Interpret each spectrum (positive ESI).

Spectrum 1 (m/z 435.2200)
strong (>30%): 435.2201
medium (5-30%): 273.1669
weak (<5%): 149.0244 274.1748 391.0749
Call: C18H36NaO10+; most likely C18H36O10 as [M+Na]+. No structure assigned. It comes off at 129 s.
Peaks:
  435.2201 = precursor
  273.1669 = C12H26NaO5+
  149.0244 = C8H5O3+

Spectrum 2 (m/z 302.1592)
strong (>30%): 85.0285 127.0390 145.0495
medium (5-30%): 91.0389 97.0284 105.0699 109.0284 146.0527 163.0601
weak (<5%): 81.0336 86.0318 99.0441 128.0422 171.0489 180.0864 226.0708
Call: C14H20O6, seen as [M+NH4]+. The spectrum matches Phenylethyl 2-Glucoside, c1(CCOC2OC(CO)C(O)C(O)C2O)ccccc1 (MSI level 2). No standard was run, so an isomer is possible. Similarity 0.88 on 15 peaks. It comes off at 130 s.
Peaks:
  180.0864 = C6H14NO5+
  163.0601 = C6H11O5+
  145.0495 = C6H9O4+
  127.0390 = C6H7O3+
  109.0284 = C6H5O2+
  105.0699 = C8H9+
  99.0441 = C5H7O2+
  97.0284 = C5H5O2+
  91.0389 = C3H7O3+
  85.0285 = C4H5O2+
  81.0336 = C5H5O+

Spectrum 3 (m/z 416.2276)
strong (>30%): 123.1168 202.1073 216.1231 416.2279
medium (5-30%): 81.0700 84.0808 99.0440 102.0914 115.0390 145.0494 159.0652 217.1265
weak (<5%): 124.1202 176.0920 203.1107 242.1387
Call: C20H34NO8+; most likely C20H33NO8 as [M+H]+. No structure assigned. It comes off at 131 s.
Peaks:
  416.2279 = precursor
  216.1231 = C10H18NO4+
  202.1073 = C9H16NO4+
  176.0920 = C7H14NO4+
  159.0652 = C7H11O4+
  145.0494 = C6H9O4+
  123.1168 = C9H15+
  115.0390 = C5H7O3+
  102.0914 = C5H12NO+
  99.0440 = C5H7O2+
  84.0808 = C5H10N+
  81.0700 = C6H9+
Ranked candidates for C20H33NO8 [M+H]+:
  COC(=O)CCC(=O)OCCN1C(C)(C)CC(OC(=O)CCC(=O)O)CC1(C)C (in silico) 0.17
  not listed 0.83

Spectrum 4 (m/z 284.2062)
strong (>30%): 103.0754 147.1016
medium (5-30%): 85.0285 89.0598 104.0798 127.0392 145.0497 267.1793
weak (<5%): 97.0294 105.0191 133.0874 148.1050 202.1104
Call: C12H30NO6+; most likely C12H26O6 as [M+NH4]+. No structure assigned. Class: Organooxygen compounds. It comes off at 131 s.
Peaks:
  267.1793 = C12H27O6+ loss of NH3
  147.1016 = C7H15O3+
  145.0497 = C6H9O4+
  127.0392 = C6H7O3+
  103.0754 = C5H11O2+
  89.0598 = C4H9O2+
  85.0285 = C4H5O2+
Ranked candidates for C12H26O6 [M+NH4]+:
  2,5,8,11,14,17-Hexaoxaoctadecane, COCCOCCOCCOCCOCCOC 0.30
  COCCOCCOCCOCCOCCCO 0.13
  COCCOCCOCCOCCOCC(C)O 0.04
  not listed 0.53

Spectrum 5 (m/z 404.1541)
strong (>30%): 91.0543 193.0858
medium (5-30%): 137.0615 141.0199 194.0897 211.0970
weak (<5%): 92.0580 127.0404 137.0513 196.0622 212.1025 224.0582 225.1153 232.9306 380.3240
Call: C17H26NO10+; most likely C17H22O10 as [M+NH4]+. No structure assigned. Class: Organooxygen compounds. It comes off at 135 s.
Peaks:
  211.0970 = C11H15O4+
  193.0858 = C11H13O3+
  91.0543 = C7H7+
Ranked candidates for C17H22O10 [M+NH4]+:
  O=C(Cc1ccccc1)OCC(CO)OC1OC(C(=O)O)C(O)C(O)C1O (in silico) 0.07
  O=C(Cc1ccccc1)OCC(O)COC1OC(C(=O)O)C(O)C(O)C1O (in silico) 0.04
  not listed 0.89

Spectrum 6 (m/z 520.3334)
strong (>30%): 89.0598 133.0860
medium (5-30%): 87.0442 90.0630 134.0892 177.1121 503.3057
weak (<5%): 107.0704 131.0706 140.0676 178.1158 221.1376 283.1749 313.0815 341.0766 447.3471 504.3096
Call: Neutral formula C22H46O12 ([M+NH4]+); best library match undecaethylene glycol, SMILES OCCOCCOCCOCCOCCOCCOCCOCCOCCOCCOCCO. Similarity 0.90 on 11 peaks. It comes off at 138 s.
Peaks:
  503.3057 = C22H47O12+ loss of NH3
  221.1376 = C10H21O5+ from *CCOCCOCCOCCOCCO
  177.1121 = C8H17O4+ from *CCOCCOCCOCCO
  133.0860 = C6H13O3+ from *CCOCCOCCO
  131.0706 = C6H11O3+
  89.0598 = C4H9O2+ from *CCOCCO
  87.0442 = C4H7O2+

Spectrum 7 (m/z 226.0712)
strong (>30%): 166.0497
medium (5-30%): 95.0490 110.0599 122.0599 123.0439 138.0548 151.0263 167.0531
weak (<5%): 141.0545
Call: Formula C10H11NO5, ion [M+H]+. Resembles HDMBOA (COc1ccc2c(c1)OC(O)C(=O)N2OC) but not peak for peak; possibly an isomer. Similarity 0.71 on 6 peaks. It comes off at 141 s.
Peaks:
  166.0497 = C8H8NO3+ loss of C2H4O2
  138.0548 = C7H8NO2+ loss of C3H4O3
  122.0599 = C7H8NO+
  110.0599 = C6H8NO+

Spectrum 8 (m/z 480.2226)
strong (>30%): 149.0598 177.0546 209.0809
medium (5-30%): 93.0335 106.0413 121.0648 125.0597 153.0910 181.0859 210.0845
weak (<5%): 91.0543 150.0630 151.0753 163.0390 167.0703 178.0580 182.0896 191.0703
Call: C24H34NO9+; most likely C24H30O9 as [M+NH4]+. No structure assigned. It comes off at 142 s.
Peaks:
  209.0809 = C11H13O4+
  181.0859 = C10H13O3+
  177.0546 = C10H9O3+
  153.0910 = C9H13O2+
  149.0598 = C9H9O2+
  125.0597 = C7H9O2+
  121.0648 = C8H9O+
  93.0335 = C6H5O+

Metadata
Source: Zea mays with Bacillus subtilis
Mass spectrometer: Q-Exactive
Study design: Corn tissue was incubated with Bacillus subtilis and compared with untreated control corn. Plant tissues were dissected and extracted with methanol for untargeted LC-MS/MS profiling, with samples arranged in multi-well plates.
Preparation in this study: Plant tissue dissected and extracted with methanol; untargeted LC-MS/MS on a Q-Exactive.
Material: corn plant tissue
Treatment: Bacillus subtilis inoculation
Extract: methanol
Data set: Corn-Bacillus Interaction V
Tags: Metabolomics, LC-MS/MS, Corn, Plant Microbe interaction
